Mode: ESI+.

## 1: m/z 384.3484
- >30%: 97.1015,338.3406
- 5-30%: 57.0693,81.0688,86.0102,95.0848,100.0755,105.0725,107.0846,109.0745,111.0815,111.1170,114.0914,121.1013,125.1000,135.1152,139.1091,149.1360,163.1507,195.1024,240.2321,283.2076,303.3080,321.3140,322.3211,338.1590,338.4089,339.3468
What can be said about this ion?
Ion C23H46NO3+, likely [M+H]+ of C23H45NO3; structure open. Estimated probability 0.91. RT 12.0 min.
Chance of each structure for C23H45NO3 [M+H]+: 9% 23-amino-23-oxotricosanoic acid, NC(=O)CCCCCCCCCCCCCCCCCCCCCC(=O)O; 5% 2-amino-8-oxotricosanoic acid, CCCCCCCCCCCCCCCC(=O)CCCCCC(N)C(=O)O; 86% not listed
Peak formulas, by exact mass: 338.3406 C22H44NO+ loss of CH2O2; 321.3140 C22H41O+ loss of CH5NO2; 240.2321 C15H30NO+; 121.1013 C9H13+; 114.0914 C6H12NO+; 111.1170 C8H15+; 111.0815 C7H11O+; 107.0846 C8H11+; 100.0755 C5H10NO+; 97.1015 C7H13+; 95.0848 C7H11+; 81.0688 C6H9+; 57.0693 C4H9+

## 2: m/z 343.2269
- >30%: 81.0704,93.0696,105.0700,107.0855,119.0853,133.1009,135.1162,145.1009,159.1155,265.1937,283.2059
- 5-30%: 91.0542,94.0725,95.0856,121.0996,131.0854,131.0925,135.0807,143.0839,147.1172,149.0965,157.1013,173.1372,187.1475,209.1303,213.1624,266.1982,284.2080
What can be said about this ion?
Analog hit: a known compound | COC(=O)C1(C)CCCC2(C)C3CCC4CC3(CCC12)CC4C(=O)O | [M+H-H2O]+ | delta +12.0000 | +C. That gives C22H31O3+. The scaffold is a hypothesis. RT 11.9 min.
Peak formulas, by exact mass: 283.2059 C20H27O+ loss of C2H4O2; 265.1937 C20H25+ loss of C2H6O3; 213.1624 C16H21+; 187.1475 C14H19+; 159.1155 C12H15+; 157.1013 C12H13+; 147.1172 C11H15+; 145.1009 C11H13+; 135.1162 C10H15+; 133.1009 C10H13+; 131.0854 C10H11+; 119.0853 C9H11+; 107.0855 C8H11+; 105.0700 C8H9+; 95.0856 C7H11+; 93.0696 C7H9+; 91.0542 C7H7+; 81.0704 C6H9+

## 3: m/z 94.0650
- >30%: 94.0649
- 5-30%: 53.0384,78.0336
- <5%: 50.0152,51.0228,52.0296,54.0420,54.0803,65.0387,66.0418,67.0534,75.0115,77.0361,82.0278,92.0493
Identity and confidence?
The ion is C6H8N+. Class: Pyridines and derivatives. Estimated probability 1.00. RT 11.9 min.
Peak formulas, by exact mass: 94.0649 C6H8N+ precursor; 78.0336 C5H4N+ loss of CH4; 67.0534 C5H7+ loss of HCN; 65.0387 C5H5+ loss of CH3N; 53.0384 C4H5+ loss of C2H3N; 51.0228 C4H3+ loss of C2H5N

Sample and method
Sample origin: Dictyotales
Instrument: UHPLC-ESI-MS qTof
Preparation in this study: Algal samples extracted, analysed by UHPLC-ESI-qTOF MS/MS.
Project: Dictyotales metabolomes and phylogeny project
